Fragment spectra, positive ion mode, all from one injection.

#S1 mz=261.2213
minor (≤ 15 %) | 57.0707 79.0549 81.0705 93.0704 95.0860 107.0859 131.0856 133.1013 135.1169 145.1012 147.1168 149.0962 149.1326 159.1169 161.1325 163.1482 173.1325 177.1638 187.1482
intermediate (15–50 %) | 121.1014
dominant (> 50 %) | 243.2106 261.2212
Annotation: The ion is C18H29O+. May be an in-source fragment. Elutes at 14.4 min.
Annotated peaks: 261.2212 precursor; 243.2106 C18H27+ loss of H2O; 187.1482 C14H19+ loss of C4H10O; 177.1638 C13H21+ loss of C5H8O; 173.1325 C13H17+ loss of C5H12O; 163.1482 C12H19+ loss of C6H10O; 161.1325 C12H17+ loss of C6H12O; 159.1169 C12H15+ loss of C6H14O; 149.1326 C11H17+ loss of C7H12O; 149.0962 C10H13O+ loss of C8H16; 147.1168 C11H15+ loss of C7H14O; 145.1012 C11H13+ loss of C7H16O; 135.1169 C10H15+ loss of C8H14O; 133.1013 C10H13+ loss of C8H16O; 131.0856 C10H11+ loss of C8H18O; 121.1014 C9H13+ loss of C9H16O; 107.0859 C8H11+ loss of C10H18O; 95.0860 C7H11+ loss of C11H18O; 93.0704 C7H9+ loss of C11H20O; 81.0705 C6H9+ loss of C12H20O; 79.0549 C6H7+ loss of C12H22O; 57.0707 C4H9+

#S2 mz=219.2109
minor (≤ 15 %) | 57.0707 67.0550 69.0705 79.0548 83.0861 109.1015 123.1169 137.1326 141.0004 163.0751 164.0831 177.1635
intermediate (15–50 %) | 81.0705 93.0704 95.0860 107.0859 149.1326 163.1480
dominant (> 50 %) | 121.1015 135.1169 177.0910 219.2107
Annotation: The ion is C16H27+. Elutes at 14.4 min.
Annotated peaks: 219.2107 precursor; 177.1635 C13H21+ loss of C3H6; 163.1480 C12H19+ loss of C4H8; 149.1326 C11H17+ loss of C5H10; 137.1326 C10H17+ loss of C6H10; 135.1169 C10H15+ loss of C6H12; 123.1169 C9H15+ loss of C7H12; 121.1015 C9H13+ loss of C7H14; 109.1015 C8H13+ loss of C8H14; 107.0859 C8H11+ loss of C8H16; 95.0860 C7H11+ loss of C9H16; 93.0704 C7H9+ loss of C9H18; 83.0861 C6H11+ loss of C10H16; 81.0705 C6H9+ loss of C10H18; 79.0548 C6H7+ loss of C10H20; 69.0705 C5H9+ loss of C11H18; 67.0550 C5H7+ loss of C11H20; 57.0707 C4H9+ loss of C12H18

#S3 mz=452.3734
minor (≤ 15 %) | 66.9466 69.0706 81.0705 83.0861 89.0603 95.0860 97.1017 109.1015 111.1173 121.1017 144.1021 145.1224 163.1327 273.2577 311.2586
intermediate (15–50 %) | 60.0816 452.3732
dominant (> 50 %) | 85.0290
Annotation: The ion is C27H50NO4+. Elutes at 14.4 min.
Annotated peaks: 452.3732 precursor; 273.2577 C20H33+ loss of C7H17NO4; 163.1327 C8H19O3+; 144.1021 C7H14NO2+; 109.1015 C8H13+; 85.0290 C4H5O2+; 83.0861 C6H11+; 81.0705 C6H9+; 60.0816 C3H10N+

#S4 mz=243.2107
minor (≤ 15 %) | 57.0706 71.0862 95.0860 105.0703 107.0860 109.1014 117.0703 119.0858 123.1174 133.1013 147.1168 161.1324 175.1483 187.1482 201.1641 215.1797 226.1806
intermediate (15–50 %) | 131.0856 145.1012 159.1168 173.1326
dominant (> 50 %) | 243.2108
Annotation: The ion is C18H27+. May be an in-source fragment. May be an in-source fragment of S1. Elutes at 14.4 min.
Annotated peaks: 243.2108 precursor; 215.1797 C16H23+ loss of C2H4; 201.1641 C15H21+ loss of C3H6; 187.1482 C14H19+ loss of C4H8; 175.1483 C13H19+ loss of C5H8; 173.1326 C13H17+ loss of C5H10; 161.1324 C12H17+ loss of C6H10; 159.1168 C12H15+ loss of C6H12; 147.1168 C11H15+ loss of C7H12; 145.1012 C11H13+ loss of C7H14; 133.1013 C10H13+ loss of C8H14; 131.0856 C10H11+ loss of C8H16; 123.1174 C9H15+ loss of C9H12; 119.0858 C9H11+ loss of C9H16; 117.0703 C9H9+ loss of C9H18; 109.1014 C8H13+ loss of C10H14; 107.0860 C8H11+ loss of C10H16; 105.0703 C8H9+ loss of C10H18; 95.0860 C7H11+ loss of C11H16; 71.0862 C5H11+ loss of C13H16; 57.0706 C4H9+ loss of C14H18

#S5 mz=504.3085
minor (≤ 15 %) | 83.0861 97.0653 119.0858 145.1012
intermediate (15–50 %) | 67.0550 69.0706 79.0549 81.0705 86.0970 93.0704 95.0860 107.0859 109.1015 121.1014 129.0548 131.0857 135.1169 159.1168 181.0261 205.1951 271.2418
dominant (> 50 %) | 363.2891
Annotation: [M+H]+ of LPE 20:3, C25H46NO7P (rule-based lipid annotation). Elutes at 14.5 min.
Annotated peaks: 363.2891 C23H39O3+ loss of C2H8NO4P; 271.2418 C20H31+; 205.1951 C15H25+; 181.0261 C5H10O5P+; 159.1168 C12H15+; 145.1012 C11H13+; 135.1169 C10H15+; 131.0857 C10H11+; 129.0548 C6H9O3+; 121.1014 C9H13+; 119.0858 C9H11+; 109.1015 C8H13+; 107.0859 C8H11+; 97.0653 C6H9O+; 95.0860 C7H11+; 93.0704 C7H9+; 83.0861 C6H11+; 81.0705 C6H9+; 79.0549 C6H7+; 69.0706 C5H9+; 67.0550 C5H7+

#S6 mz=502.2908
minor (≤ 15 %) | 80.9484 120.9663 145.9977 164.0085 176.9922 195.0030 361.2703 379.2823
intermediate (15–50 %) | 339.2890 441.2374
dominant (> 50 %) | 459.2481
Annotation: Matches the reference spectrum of LPE 18:1: C23H46NO7P, ion [M+Na]+. Double-bond position and branching are not determined. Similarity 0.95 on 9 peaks. Elutes at 14.5 min.
Annotated peaks: 459.2481 C21H41NaO7P+ loss of C2H5N; 441.2374 C21H39NaO6P+ loss of C2H7NO; 379.2823 C21H40NaO4+ loss of C2H6NO3P; 339.2890 C19H40NaO3+ loss of C4H6NO4P; 195.0030 C3H9NaO6P+; 176.9922 C3H7NaO5P+; 164.0085 C2H8NNaO4P+; 145.9977 C2H6NNaO3P+

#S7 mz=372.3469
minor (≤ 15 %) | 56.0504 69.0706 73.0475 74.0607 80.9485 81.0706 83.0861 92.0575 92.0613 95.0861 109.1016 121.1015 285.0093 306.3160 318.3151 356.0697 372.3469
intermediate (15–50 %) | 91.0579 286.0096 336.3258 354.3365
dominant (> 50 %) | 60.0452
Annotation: Likely formula C22H45NO3 ([M+H]+, ion C22H46NO3+). Elutes at 14.5 min.
Annotated peaks: 372.3469 precursor; 354.3365 C22H44NO2+ loss of H2O; 336.3258 C22H42NO+ loss of 2 H2O; 95.0861 C7H11+; 60.0452 C2H6NO+

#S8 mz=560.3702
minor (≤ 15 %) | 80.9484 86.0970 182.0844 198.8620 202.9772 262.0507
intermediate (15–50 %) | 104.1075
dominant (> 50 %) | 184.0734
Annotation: LPC 21:3, C29H54NO7P, [M+H]+; lysophosphatidylcholine by its class-specific fragments. The chain is known only by its carbons and double bonds. Elutes at 14.6 min.
Annotated peaks: 184.0734 C5H15NO4P+; 104.1075 C5H14NO+; 86.0970 C5H12N+

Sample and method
Study organism: Bathymodiolus antarcticus|1684310
Instrument: Q Exactive
Preparation in this study: Gill filament tissue extracts analysed by UPLC-MS/MS on a Q Exactive.
This injection: material: gill filament
Title: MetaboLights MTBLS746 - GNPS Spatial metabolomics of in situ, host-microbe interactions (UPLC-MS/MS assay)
